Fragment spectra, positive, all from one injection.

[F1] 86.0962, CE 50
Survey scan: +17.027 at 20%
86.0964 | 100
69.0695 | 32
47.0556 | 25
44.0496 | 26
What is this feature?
The ion is C5H12N+. Possibly formed in the source. (p = 1.00). Elutes at 6.8 min.
Peaks: 86.0964: C5H12N+ (precursor) | 69.0695: C5H9+ | 44.0496: C2H6N+

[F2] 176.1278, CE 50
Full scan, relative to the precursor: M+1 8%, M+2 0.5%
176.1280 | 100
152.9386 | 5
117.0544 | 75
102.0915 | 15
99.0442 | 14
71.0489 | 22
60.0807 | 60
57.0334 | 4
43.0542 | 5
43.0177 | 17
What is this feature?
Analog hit: Carnitine | C[N+](C)(C)CC(O)CC(=O)[O-] | [M+H]+ | delta +14.0157 | +CH2. Formula C8H17NO3, [M+H]+. Likely change: one more CH2 (methylated form or homolog). Elutes at 6.8 min.
Peaks: 176.1280: C8H18NO3+ (precursor) | 117.0544: C5H9O3+ | 102.0915: C5H12NO+ | 99.0442: C5H7O2+ | 71.0489: C4H7O+ | 60.0807: C3H10N+ | 57.0334: C3H5O+ | 43.0542: C3H7+ | 43.0177: C2H3O+

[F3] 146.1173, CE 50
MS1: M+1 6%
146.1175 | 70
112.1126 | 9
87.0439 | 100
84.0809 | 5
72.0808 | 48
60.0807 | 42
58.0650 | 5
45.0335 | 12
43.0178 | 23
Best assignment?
The ion is C7H16NO2+. (p = 1.00). Elutes at 6.8 min.
Peaks: 146.1175: C7H16NO2+ (precursor) | 87.0439: C4H7O2+ | 84.0809: C5H10N+ | 72.0808: C4H10N+ | 60.0807: C3H10N+ | 58.0650: C3H8N+ | 45.0335: C2H5O+ | 43.0178: C2H3O+

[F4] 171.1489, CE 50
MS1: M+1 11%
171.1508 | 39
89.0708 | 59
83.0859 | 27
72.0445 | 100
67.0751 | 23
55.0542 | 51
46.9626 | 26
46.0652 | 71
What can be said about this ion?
C9H18N2O, seen as [M+H]+; assigned to 3-Cyclohexyl-1,1-dimethylurea, CN(C)C(=O)NC1CCCCC1. Likely class: Organic carbonic acids and derivatives. (p = 0.91). Elutes at 6.9 min.
Peaks: 171.1508: C9H19N2O+ (precursor) | 89.0708: C3H9N2O+ | 83.0859: C6H11+ (*C1CCCCC1) | 72.0445: C3H6NO+ | 55.0542: C4H7+ | 46.0652: C2H8N+
Candidates for C9H18N2O [M+H]+, with the chance of each: 3-Cyclohexyl-1,1-dimethylurea, CN(C)C(=O)NC1CCCCC1, p=0.91 | not listed, p=0.09

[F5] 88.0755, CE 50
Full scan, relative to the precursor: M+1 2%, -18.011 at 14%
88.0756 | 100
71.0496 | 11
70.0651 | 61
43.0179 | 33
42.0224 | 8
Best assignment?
The ion is C4H10NO+. Possibly formed in the source. (p = 1.00). Elutes at 6.9 min.
Peaks: 88.0756: C4H10NO+ (precursor) | 71.0496: C4H7O+ | 70.0651: C4H8N+ | 43.0179: C2H3O+

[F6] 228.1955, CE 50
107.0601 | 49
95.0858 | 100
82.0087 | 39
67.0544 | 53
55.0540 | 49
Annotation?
The ion is C13H26NO2+. (p = 1.00). Elutes at 6.9 min.
Peaks: 95.0858: C7H11+ | 67.0544: C5H7+ | 55.0540: C4H7+

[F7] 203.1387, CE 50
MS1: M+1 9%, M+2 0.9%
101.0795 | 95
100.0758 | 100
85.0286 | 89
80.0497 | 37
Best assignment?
The ion is C9H19N2O3+. (p = 0.91). Elutes at 6.9 min.
Peaks: 100.0758: C5H10NO+ | 85.0286: C4H5O2+ | 80.0497: C5H6N+

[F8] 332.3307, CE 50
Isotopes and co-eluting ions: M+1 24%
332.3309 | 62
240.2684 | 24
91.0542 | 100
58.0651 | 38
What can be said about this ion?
[M]+ of C23H42N: Benzyl-dimethyl-tetradecylammonium, CCCCCCCCCCCCCC[N+](C)(C)Cc1ccccc1, or an isomer much like it. Likely class: Benzene and substituted derivatives. (p = 0.97). Elutes at 6.9 min.
Peaks: 332.3309: C23H42N+ (precursor) | 240.2684: C16H34N+ | 91.0542: C7H7+ | 58.0651: C3H8N+
Candidates for C23H42N [M]+, with the chance of each: Benzyl-dimethyl-tetradecylammonium, CCCCCCCCCCCCCC[N+](C)(C)Cc1ccccc1, p=0.97 | not listed, p=0.03

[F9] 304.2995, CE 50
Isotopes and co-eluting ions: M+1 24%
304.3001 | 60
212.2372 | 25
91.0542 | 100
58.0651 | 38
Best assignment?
The ion is C21H38N+. Likely class: Benzene and substituted derivatives. (p = 1.00). Elutes at 6.9 min.
Peaks: 304.3001: C21H38N+ (precursor) | 212.2372: C14H30N+ | 91.0542: C7H7+ | 58.0651: C3H8N+

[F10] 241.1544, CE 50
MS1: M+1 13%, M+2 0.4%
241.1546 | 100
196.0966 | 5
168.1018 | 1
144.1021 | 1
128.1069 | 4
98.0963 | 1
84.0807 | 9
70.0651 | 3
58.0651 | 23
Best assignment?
The ion is C12H21N2O3+. Likely class: Carboxylic acids and derivatives. (p = 1.00). Elutes at 6.9 min.
Peaks: 241.1546: C12H21N2O3+ (precursor) | 196.0966: C10H14NO3+ | 168.1018: C9H14NO2+ | 144.1021: C7H14NO2+ | 128.1069: C7H14NO+ | 98.0963: C6H12N+ | 84.0807: C5H10N+ | 70.0651: C4H8N+ | 58.0651: C3H8N+
Candidates, with the chance of each: N,N-dimethyl-prolyl-proline, C[N+]1(C)CCCC1C(=O)N1CCCC1C(=O)O as [M]+, p=0.30 | CN(C)CCC=CC(=O)N1CCCC1C(=O)O as [M+H]+ (in silico), p=0.03 | not listed, p=0.67

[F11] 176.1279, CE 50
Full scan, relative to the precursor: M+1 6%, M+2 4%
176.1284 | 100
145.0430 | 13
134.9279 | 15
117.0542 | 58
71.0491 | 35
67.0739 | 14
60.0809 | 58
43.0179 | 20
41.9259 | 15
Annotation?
The ion is C8H18NO3+. (p = 1.00). Elutes at 6.9 min.
Peaks: 176.1284: C8H18NO3+ (precursor) | 117.0542: C5H9O3+ | 71.0491: C4H7O+ | 60.0809: C3H10N+ | 43.0179: C2H3O+
Candidates for C8H17NO3 [M]+, with the chance of each: (4-carboxy-4-hydroxybutyl)-trimethylazanium, C[N+](C)(C)CCCC(O)C(=O)[O-], p=0.13 | not listed, p=0.87

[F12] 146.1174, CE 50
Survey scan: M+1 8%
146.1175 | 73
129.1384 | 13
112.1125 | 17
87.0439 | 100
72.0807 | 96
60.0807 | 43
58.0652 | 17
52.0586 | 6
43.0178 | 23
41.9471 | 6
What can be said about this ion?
The ion is C7H16NO2+. (p = 1.00). Elutes at 6.9 min.
Peaks: 146.1175: C7H16NO2+ (precursor) | 87.0439: C4H7O2+ | 72.0807: C4H10N+ | 60.0807: C3H10N+ | 58.0652: C3H8N+ | 43.0178: C2H3O+
Candidates for C7H16NO2 [M]+, with the chance of each: 1-carboxypropan-2-yl(trimethyl)azanium, CC(CC(=O)O)[N+](C)(C)C, p=0.26 | 2-carboxypropyl(trimethyl)azanium, CC(C[N+](C)(C)C)C(=O)O, p=0.05 | Deoxycarnitine, C[N+](C)(C)CCCC(=O)O, p=0.05 | (2-hydroxy-3-oxobutyl)-trimethylazanium, CC(=O)C(O)C[N+](C)(C)C, p=0.04 | 1-acetyloxyethyl(trimethyl)azanium, CC(=O)OC(C)[N+](C)(C)C, p=0.04 | not listed, p=0.56

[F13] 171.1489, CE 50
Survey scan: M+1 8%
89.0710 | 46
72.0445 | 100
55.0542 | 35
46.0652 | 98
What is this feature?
Likely formula C9H18N2O ([M+H]+, ion C9H19N2O+). Likely class: Organic carbonic acids and derivatives. (p = 0.99). Elutes at 6.9 min.
Peaks: 89.0710: C3H9N2O+ | 72.0445: C3H6NO+ | 55.0542: C4H7+ | 46.0652: C2H8N+
Candidates for C9H18N2O [M+H]+, with the chance of each: 3-Cyclohexyl-1,1-dimethylurea, CN(C)C(=O)NC1CCCCC1, p=0.31 | not listed, p=0.69

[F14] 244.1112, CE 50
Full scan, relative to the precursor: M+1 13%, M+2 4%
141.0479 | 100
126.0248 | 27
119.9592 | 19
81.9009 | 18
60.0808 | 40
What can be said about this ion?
The ion is C10H18N3O2S+. (p = 0.98). Elutes at 6.9 min.
Peaks: 141.0479: C6H9N2S+ | 126.0248: C5H6N2S+• | 60.0808: C3H10N+
Candidates for C10H17N3O2S [M+H]+, with the chance of each: S-methyl-ergothioneine, CSc1ncc(CC(C(=O)[O-])[N+](C)(C)C)[nH]1, p=0.46 | not listed, p=0.54

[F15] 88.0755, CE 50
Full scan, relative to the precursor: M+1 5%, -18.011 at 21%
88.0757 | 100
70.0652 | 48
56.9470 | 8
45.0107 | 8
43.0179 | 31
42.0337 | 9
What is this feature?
The ion is C4H10NO+. Possibly formed in the source. (p = 1.00). Elutes at 7.0 min.
Peaks: 88.0757: C4H10NO+ (precursor) | 70.0652: C4H8N+ | 43.0179: C2H3O+ | 42.0337: C2H4N+

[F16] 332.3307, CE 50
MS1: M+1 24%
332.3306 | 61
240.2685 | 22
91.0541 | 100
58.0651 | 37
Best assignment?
The ion is C23H42N+. Likely class: Benzene and substituted derivatives. (p = 1.00). Elutes at 7.0 min.
Peaks: 332.3306: C23H42N+ (precursor) | 240.2685: C16H34N+ | 91.0541: C7H7+ | 58.0651: C3H8N+

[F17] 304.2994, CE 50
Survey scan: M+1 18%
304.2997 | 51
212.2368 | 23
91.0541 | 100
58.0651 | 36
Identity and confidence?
The ion is C21H38N+. Likely class: Benzene and substituted derivatives. (p = 1.00). Elutes at 7.0 min.
Peaks: 304.2997: C21H38N+ (precursor) | 212.2368: C14H30N+ | 91.0541: C7H7+ | 58.0651: C3H8N+

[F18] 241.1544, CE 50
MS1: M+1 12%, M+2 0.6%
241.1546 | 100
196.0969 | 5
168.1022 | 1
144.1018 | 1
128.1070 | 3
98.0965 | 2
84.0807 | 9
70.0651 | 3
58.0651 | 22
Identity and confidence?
The ion is C12H21N2O3+. Likely class: Carboxylic acids and derivatives. (p = 1.00). Elutes at 7.0 min.
Peaks: 241.1546: C12H21N2O3+ (precursor) | 196.0969: C10H14NO3+ | 168.1022: C9H14NO2+ | 144.1018: C7H14NO2+ | 128.1070: C7H14NO+ | 98.0965: C6H12N+ | 84.0807: C5H10N+ | 70.0651: C4H8N+ | 58.0651: C3H8N+
Candidates, with the chance of each: N,N-dimethyl-prolyl-proline, C[N+]1(C)CCCC1C(=O)N1CCCC1C(=O)O as [M]+, p=0.30 | CN(C)CCC=CC(=O)N1CCCC1C(=O)O as [M+H]+ (in silico), p=0.03 | not listed, p=0.67

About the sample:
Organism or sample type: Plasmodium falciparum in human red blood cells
Acquired on: Thermo Orbitrap Exploris 240
Sample metadata: strain: PfD7-GFP; dose: 41 µM; health: infected; material: red blood cells; time: 8 h; chromatography: HILIC; Atlantis Premier BEH Z-HILIC (100 x 2.1mm, 1.7um)
Data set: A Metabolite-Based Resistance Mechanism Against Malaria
